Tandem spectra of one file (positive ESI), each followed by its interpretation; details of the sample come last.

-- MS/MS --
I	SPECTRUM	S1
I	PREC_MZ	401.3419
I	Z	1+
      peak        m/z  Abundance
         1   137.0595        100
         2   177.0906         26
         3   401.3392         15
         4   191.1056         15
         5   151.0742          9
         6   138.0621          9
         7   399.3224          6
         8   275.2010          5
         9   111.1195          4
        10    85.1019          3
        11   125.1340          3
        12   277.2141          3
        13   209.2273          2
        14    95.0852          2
Composition C27H45O2+; not identified further. Estimated probability 0.99. It comes off at 7.5 min.
Assigned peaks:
  401.3392 C27H45O2+ (precursor)
  275.2010 C18H27O2+ loss of C9H18
  191.1056 C12H15O2+
  177.0906 C11H13O2+
  151.0742 C9H11O2+
  137.0595 C8H9O2+
Ranked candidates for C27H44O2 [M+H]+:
  CC(=CCCC1(C)CCc2cc(O)cc(C)c2O1)CCCC(C)CCCC(C)C: 0.30
  none of these: 0.70

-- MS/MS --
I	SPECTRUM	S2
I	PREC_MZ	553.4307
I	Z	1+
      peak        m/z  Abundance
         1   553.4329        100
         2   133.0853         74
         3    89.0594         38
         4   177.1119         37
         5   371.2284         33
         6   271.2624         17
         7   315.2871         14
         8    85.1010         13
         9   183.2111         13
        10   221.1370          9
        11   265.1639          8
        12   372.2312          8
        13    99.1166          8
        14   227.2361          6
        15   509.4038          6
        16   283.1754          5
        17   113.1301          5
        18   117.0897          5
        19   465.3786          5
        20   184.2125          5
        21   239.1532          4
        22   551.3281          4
Ion C29H61O9+, likely [M+H]+ of C29H60O9; structure open. Estimated probability 0.97. It comes off at 6.7 min.
Assigned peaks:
  553.4329 C29H61O9+ (precursor)
  509.4038 C27H57O8+ loss of C2H4O
  465.3786 C25H53O7+ loss of C4H8O2
  283.1754 C12H27O7+
  271.2624 C17H35O2+
  265.1639 C12H25O6+
  227.2361 C15H31O+
  221.1370 C10H21O5+
  183.2111 C13H27+
  177.1119 C8H17O4+
  133.0853 C6H13O3+
  99.1166 C7H15+
  89.0594 C4H9O2+
  85.1010 C6H13+
Ranked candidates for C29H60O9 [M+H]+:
  CCCCCCCCCCCCCOCCOCCOCCOCCOCCOCCOCCOCCO: 0.36
  CC(C)CCCCCCCCCCOCCOCCOCCOCCOCCOCCOCCOCCO: 0.05
  none of these: 0.59

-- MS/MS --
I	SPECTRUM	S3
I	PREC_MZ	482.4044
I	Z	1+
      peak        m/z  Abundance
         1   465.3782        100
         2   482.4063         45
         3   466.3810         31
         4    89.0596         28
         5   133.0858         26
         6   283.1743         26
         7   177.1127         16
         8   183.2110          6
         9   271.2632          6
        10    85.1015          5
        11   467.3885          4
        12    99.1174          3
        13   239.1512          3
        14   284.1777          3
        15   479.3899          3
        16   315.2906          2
Ion C25H56NO7+, likely [M+NH4]+ of C25H52O7; structure open. Estimated probability 0.90. It comes off at 6.8 min.
Assigned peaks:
  482.4063 C25H56NO7+ (precursor)
  465.3782 C25H53O7+ loss of NH3
  283.1743 C12H27O7+ loss of C13H29N
  183.2110 C13H27+
  85.1015 C6H13+
Ranked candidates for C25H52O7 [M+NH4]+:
  CCCCCCCCCCCCCOCCOCCOCCOCCOCCOCCO: 0.33
  CC(C)CCCCCCCCCCOCCOCCOCCOCCOCCOCCO: 0.15
  none of these: 0.52

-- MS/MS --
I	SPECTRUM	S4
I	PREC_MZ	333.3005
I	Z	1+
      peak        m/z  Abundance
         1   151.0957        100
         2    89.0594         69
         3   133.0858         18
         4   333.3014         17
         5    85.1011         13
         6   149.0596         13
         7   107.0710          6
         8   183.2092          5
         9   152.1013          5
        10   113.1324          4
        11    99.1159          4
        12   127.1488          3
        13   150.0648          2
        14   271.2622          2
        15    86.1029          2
Composition C19H41O4+; not identified further. Estimated probability 1.00. It comes off at 6.8 min.
Assigned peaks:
  333.3014 C19H41O4+ (precursor)
  151.0957 C6H15O4+ loss of C13H26
  113.1324 C8H17+
  107.0710 C4H11O3+
  99.1159 C7H15+
  85.1011 C6H13+

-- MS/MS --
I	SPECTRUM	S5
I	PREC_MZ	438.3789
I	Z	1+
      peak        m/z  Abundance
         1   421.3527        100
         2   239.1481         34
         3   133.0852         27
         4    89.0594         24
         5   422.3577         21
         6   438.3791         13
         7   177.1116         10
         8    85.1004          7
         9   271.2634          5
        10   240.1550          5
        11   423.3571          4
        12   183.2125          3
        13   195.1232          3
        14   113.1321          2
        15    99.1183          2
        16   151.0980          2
Ion C23H52NO6+, likely [M+NH4]+ of C23H48O6; structure open. Likely class: Organooxygen compounds. Estimated probability 0.97. It comes off at 6.8 min.
Assigned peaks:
  421.3527 C23H49O6+ loss of NH3
  239.1481 C10H23O6+ loss of C13H29N
  85.1004 C6H13+
Ranked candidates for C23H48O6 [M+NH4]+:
  2-[2-[2-[2-(2-tridecoxyethoxy)ethoxy]ethoxy]ethoxy]ethanol, CCCCCCCCCCCCCOCCOCCOCCOCCOCCO: 0.37
  CCCCCCCCCCC(C)COCCOCCOCCOCCOCCO (in silico): 0.03
  none of these: 0.60

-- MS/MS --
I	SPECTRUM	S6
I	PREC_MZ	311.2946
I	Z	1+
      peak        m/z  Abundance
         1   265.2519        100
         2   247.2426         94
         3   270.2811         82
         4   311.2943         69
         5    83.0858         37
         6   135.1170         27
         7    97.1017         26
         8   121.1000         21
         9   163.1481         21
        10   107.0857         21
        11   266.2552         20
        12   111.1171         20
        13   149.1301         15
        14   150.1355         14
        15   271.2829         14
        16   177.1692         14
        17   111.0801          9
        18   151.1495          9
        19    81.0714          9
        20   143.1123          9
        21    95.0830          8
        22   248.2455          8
Ion C20H39O2+, likely [M+H]+ of C20H38O2; structure open. Estimated probability 0.92. It comes off at 7.5 min.
Assigned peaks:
  311.2943 C20H39O2+ (precursor)
  265.2519 C18H33O+ loss of C2H6O
  247.2426 C18H31+ loss of C2H8O2
  163.1481 C12H19+ loss of C8H20O2
  135.1170 C10H15+ loss of C10H24O2
  121.1000 C9H13+ loss of C11H26O2
  111.1171 C8H15+
  111.0801 C7H11O+
  107.0857 C8H11+
  97.1017 C7H13+
  83.0858 C6H11+

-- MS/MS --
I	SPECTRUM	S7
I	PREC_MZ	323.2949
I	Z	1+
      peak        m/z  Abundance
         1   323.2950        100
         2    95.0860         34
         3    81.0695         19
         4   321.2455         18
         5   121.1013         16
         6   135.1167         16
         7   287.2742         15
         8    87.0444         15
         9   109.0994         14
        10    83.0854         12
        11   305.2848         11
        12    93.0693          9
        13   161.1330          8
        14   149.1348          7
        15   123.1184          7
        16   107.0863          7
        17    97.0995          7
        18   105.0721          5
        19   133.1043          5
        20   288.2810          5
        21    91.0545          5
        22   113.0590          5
Composition C21H39O2+; not identified further. Estimated probability 0.97. It comes off at 6.6 min.
Assigned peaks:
  323.2950 C21H39O2+ (precursor)
  288.2810 C21H36+•
  161.1330 C12H17+ loss of C9H22O2
  135.1167 C10H15+ loss of C11H24O2
  121.1013 C9H13+
  113.0590 C6H9O2+
  107.0863 C8H11+
  95.0860 C7H11+
  93.0693 C7H9+
  91.0545 C7H7+
  87.0444 C4H7O2+
  83.0854 C6H11+
  81.0695 C6H9+

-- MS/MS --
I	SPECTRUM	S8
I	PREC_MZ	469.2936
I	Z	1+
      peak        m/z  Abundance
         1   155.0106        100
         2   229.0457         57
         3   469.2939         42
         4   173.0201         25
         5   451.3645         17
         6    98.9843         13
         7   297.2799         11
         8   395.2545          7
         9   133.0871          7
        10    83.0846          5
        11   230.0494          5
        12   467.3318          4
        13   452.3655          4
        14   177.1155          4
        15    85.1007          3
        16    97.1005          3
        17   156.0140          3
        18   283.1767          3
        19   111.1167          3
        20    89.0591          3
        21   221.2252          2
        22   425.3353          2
Lipid LPG O-16:1 (C22H45O8P, [M+H]+); chains and positions are not fixed. Estimated probability 0.91. It comes off at 6.2 min.
Assigned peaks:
  469.2939 C22H46O8P+ (precursor)
  395.2545 C19H40O6P+ loss of C3H6O2
  173.0201 C3H10O6P+
  155.0106 C3H8O5P+
  98.9843 H4O4P+
  83.0846 C6H11+

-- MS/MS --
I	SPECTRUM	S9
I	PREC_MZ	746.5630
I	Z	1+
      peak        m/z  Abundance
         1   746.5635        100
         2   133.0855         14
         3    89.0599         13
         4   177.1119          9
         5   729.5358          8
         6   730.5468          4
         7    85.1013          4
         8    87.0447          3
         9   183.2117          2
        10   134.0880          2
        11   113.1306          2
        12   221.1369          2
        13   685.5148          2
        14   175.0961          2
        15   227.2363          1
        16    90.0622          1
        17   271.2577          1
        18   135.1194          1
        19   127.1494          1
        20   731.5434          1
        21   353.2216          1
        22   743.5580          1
Ion C37H80NO13+, likely [M+NH4]+ of C37H76O13; structure open. Estimated probability 0.95. It comes off at 6.6 min.
Assigned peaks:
  746.5635 C37H80NO13+ (precursor)
  729.5358 C37H77O13+ loss of NH3
  227.2363 C15H31O+
  177.1119 C8H17O4+
  175.0961 C8H15O4+
  133.0855 C6H13O3+
  89.0599 C4H9O2+
  87.0447 C4H7O2+
  85.1013 C6H13+
Ranked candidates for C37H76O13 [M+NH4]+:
  CCCCCCCCCCCCCOCCOCCOCCOCCOCCOCCOCCOCCOCCOCCOCCOCCO: 0.34
  CC(C)CCCCCCCCCCOCCOCCOCCOCCOCCOCCOCCOCCOCCOCCOCCOCCO: 0.06
  none of these: 0.60

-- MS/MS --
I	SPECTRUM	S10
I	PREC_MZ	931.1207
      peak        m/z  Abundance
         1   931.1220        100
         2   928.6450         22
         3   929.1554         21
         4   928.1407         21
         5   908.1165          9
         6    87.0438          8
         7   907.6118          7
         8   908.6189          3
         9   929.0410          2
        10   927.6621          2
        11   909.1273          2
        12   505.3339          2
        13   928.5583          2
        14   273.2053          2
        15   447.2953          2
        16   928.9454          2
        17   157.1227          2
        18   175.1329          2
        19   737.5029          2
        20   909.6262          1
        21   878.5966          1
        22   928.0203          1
Not annotated. It comes off at 9.7 min.

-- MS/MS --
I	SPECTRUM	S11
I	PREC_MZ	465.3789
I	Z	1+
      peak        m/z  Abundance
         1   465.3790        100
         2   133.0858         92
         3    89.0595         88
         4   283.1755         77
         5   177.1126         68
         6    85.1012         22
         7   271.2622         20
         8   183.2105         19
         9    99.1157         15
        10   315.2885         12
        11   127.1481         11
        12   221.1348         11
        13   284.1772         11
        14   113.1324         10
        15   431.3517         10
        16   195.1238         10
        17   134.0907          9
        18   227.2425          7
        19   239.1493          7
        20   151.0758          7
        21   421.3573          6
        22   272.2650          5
Ion C25H53O7+, likely [M+H]+ of C25H52O7; structure open. Estimated probability 0.98. It comes off at 6.7 min.
Assigned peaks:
  465.3790 C25H53O7+ (precursor)
  315.2885 C19H39O3+ loss of C6H14O4
  283.1755 C12H27O7+ loss of C13H26
  271.2622 C17H35O2+ loss of C8H18O5
  239.1493 C10H23O6+
  183.2105 C13H27+
  151.0758 C9H11O2+
  127.1481 C9H19+
  113.1324 C8H17+
  99.1157 C7H15+
  85.1012 C6H13+
Ranked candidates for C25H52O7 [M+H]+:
  CCCCCCCCCCCCCOCCOCCOCCOCCOCCOCCO: 0.34
  CC(C)CCCCCCCCCCOCCOCCOCCOCCOCCOCCO: 0.13
  none of these: 0.53

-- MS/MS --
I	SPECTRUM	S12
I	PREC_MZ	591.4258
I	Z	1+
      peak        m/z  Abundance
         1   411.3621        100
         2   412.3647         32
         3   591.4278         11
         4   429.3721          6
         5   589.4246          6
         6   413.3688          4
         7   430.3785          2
Ion C35H59O7+, likely [M+H]+ of C35H58O7; structure open. Estimated probability 0.95. It comes off at 7.2 min.
Assigned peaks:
  591.4278 C35H59O7+ (precursor)
  429.3721 C29H49O2+ loss of C6H10O5
  411.3621 C29H47O+ loss of C6H12O6
Ranked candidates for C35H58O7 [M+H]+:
  CCC(CCC(C)C1CCC2C3C(=O)C=C4CC(OC5OC(CO)C(O)C(O)C5O)CCC4(C)C3CCC12C)C(C)C: 0.47
  none of these: 0.53

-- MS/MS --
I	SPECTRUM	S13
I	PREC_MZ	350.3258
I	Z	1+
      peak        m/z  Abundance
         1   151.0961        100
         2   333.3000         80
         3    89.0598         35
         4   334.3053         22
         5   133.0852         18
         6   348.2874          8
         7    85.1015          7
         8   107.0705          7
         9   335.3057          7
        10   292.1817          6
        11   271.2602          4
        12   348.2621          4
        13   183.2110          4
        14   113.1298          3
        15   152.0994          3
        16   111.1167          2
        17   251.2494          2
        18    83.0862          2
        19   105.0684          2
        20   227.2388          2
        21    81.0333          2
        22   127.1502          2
Ion C19H44NO4+, likely [M+NH4]+ of C19H40O4; structure open. Estimated probability 0.95. It comes off at 6.8 min.
Assigned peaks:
  333.3000 C19H41O4+ loss of NH3
  151.0961 C6H15O4+ loss of C13H29N
  107.0705 C4H11O3+
  85.1015 C6H13+
Ranked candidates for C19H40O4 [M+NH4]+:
  2-[2-(2-tridecoxyethoxy)ethoxy]ethanol, CCCCCCCCCCCCCOCCOCCOCCO: 0.50
  none of these: 0.50

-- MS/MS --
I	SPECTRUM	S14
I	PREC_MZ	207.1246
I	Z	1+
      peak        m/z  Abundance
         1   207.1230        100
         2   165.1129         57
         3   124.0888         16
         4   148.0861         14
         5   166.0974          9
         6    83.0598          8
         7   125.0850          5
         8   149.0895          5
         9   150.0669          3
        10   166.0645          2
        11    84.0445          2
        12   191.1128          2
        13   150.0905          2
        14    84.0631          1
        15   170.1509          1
Ion C10H15N4O+, likely [M+H]+ of C10H14N4O; structure open. Estimated probability 0.80. It comes off at 8.8 min.
Assigned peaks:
  207.1230 C10H15N4O+ (precursor)
  166.0974 C8H12N3O+ loss of C2H3N
  165.1129 C8H13N4+ loss of C2H2O
  148.0861 C8H10N3+ loss of C2H5NO
  83.0598 C4H7N2+ loss of C6H8N2O

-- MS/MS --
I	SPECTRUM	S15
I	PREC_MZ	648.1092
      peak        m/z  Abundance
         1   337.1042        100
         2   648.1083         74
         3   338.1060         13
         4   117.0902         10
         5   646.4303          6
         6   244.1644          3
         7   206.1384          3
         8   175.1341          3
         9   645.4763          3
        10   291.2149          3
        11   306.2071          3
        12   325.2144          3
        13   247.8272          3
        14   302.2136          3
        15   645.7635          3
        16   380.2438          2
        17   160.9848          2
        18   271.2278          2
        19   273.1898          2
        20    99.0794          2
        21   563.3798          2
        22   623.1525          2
Unassigned. It comes off at 9.7 min.

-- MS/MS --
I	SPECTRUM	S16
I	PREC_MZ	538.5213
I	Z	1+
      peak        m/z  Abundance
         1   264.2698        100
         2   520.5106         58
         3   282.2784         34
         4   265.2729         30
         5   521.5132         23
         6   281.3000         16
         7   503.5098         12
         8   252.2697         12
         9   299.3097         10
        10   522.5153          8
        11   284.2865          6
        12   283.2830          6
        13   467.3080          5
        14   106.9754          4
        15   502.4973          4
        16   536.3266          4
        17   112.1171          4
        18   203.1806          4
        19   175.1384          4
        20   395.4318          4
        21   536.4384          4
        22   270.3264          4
Cer 18:1;O2/16:0, C34H67NO3, [M+H]+; ceramide by its class-specific fragments. Double-bond positions are not determined. It comes off at 9.9 min.
Assigned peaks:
  502.4973 C34H64NO+ loss of 2 H2O
  282.2784 C18H36NO+

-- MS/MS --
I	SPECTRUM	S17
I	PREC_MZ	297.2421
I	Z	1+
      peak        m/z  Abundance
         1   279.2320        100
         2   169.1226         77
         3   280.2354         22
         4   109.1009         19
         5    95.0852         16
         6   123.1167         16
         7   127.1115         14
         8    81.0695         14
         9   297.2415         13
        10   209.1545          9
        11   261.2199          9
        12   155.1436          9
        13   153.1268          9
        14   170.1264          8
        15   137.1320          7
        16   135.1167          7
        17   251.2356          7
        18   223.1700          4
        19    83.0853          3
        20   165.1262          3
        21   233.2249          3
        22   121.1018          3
Composition C18H33O3+; not identified further. Estimated probability 1.00. It comes off at 6.2 min.
Assigned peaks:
  297.2415 C18H33O3+ (precursor)
  279.2320 C18H31O2+ loss of H2O
  261.2199 C18H29O+ loss of 2 H2O
  251.2356 C17H31O+ loss of CH2O2
  169.1226 C10H17O2+ loss of C8H16O
  155.1436 C10H19O+ loss of C8H14O2
  153.1268 C10H17O+ loss of C8H16O2
  137.1320 C10H17+ loss of C8H16O3
  135.1167 C10H15+ loss of C8H18O3
  127.1115 C8H15O+ loss of C10H18O2
  123.1167 C9H15+ loss of C9H18O3
  109.1009 C8H13+ loss of C10H20O3
  95.0852 C7H11+
  81.0695 C6H9+

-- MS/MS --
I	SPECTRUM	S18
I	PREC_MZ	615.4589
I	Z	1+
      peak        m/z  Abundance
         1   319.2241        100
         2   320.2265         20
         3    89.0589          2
Composition C36H64NaO6+; not identified further. Estimated probability 0.96. It comes off at 6.2 min.
Assigned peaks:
  319.2241 C18H32NaO3+

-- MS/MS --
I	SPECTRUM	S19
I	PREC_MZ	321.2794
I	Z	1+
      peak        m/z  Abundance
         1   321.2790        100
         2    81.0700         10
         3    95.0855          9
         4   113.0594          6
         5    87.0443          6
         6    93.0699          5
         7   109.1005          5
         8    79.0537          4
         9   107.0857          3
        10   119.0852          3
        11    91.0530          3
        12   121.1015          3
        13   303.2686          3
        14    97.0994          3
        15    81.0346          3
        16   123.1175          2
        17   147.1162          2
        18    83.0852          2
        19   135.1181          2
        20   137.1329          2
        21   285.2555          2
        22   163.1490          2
Composition C21H37O2+; not identified further. Estimated probability 1.00. It comes off at 6.7 min.
Assigned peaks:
  321.2790 C21H37O2+ (precursor)
  303.2686 C21H35O+ loss of H2O
  147.1162 C11H15+ loss of C10H22O2
  137.1329 C10H17+ loss of C11H20O2
  123.1175 C9H15+ loss of C12H22O2
  121.1015 C9H13+
  119.0852 C9H11+
  113.0594 C6H9O2+
  109.1005 C8H13+
  107.0857 C8H11+
  95.0855 C7H11+
  93.0699 C7H9+
  87.0443 C4H7O2+
  83.0852 C6H11+
  81.0700 C6H9+
  79.0537 C6H7+

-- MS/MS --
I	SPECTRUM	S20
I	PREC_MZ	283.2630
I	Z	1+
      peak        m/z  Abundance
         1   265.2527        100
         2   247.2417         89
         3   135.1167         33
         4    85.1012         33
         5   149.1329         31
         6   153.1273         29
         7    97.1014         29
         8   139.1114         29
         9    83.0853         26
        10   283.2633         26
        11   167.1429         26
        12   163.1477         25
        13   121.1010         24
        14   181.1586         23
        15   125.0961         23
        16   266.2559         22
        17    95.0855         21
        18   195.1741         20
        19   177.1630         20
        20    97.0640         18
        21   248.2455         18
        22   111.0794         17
Composition C18H35O2+; not identified further. Estimated probability 1.00. It comes off at 6.4 min.
Assigned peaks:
  283.2633 C18H35O2+ (precursor)
  265.2527 C18H33O+ loss of H2O
  247.2417 C18H31+ loss of 2 H2O
  195.1741 C13H23O+ loss of C5H12O
  181.1586 C12H21O+ loss of C6H14O
  167.1429 C11H19O+ loss of C7H16O
  153.1273 C10H17O+ loss of C8H18O
  149.1329 C11H17+ loss of C7H18O2
  139.1114 C9H15O+ loss of C9H20O
  135.1167 C10H15+ loss of C8H20O2
  125.0961 C8H13O+ loss of C10H22O
  121.1010 C9H13+ loss of C9H22O2
  111.0794 C7H11O+ loss of C11H24O
  97.1014 C7H13+ loss of C11H22O2
  97.0640 C6H9O+ loss of C12H26O
  95.0855 C7H11+ loss of C11H24O2
  85.1012 C6H13+ loss of C12H22O2
  83.0853 C6H11+

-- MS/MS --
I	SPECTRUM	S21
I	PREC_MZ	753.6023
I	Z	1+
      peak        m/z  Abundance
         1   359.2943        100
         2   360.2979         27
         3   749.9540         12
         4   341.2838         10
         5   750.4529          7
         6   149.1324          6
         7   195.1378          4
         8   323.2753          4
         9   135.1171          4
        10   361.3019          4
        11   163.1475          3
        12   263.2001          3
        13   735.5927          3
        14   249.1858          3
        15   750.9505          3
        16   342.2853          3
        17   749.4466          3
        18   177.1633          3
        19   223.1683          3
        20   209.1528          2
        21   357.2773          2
Composition C48H81O6+; not identified further. Estimated probability 1.00. It comes off at 6.1 min.
Assigned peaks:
  359.2943 C24H39O2+
  341.2838 C24H37O+
  195.1378 C12H19O2+
  149.1324 C11H17+

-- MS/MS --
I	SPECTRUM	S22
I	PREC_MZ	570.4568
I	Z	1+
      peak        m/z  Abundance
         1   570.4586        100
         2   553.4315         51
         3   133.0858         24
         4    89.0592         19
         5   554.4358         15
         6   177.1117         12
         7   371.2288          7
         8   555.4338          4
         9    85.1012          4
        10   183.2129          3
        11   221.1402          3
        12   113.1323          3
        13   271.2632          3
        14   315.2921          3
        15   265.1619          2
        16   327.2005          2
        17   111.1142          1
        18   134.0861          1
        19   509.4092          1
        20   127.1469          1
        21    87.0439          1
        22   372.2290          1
Ion C29H64NO9+, likely [M+NH4]+ of C29H60O9; structure open. Likely class: Organooxygen compounds. Estimated probability 0.97. It comes off at 6.6 min.
Assigned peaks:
  570.4586 C29H64NO9+ (precursor)
  553.4315 C29H61O9+ loss of NH3
  271.2632 C17H35O2+
  177.1117 C8H17O4+
  133.0858 C6H13O3+
  113.1323 C8H17+
  89.0592 C4H9O2+
  85.1012 C6H13+
Ranked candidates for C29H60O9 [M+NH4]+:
  CCCCCCCCCCCCCOCCOCCOCCOCCOCCOCCOCCOCCO: 0.33
  CC(C)CCCCCCCCCCOCCOCCOCCOCCOCCOCCOCCOCCO: 0.07
  none of these: 0.60

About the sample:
Source: Homo sapiens
Acquired on: maXis
Preparation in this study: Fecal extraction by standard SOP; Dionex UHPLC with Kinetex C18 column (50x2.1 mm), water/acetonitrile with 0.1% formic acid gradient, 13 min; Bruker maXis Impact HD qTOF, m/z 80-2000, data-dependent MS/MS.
Run details: material: feces
Title: Danone fermentation study
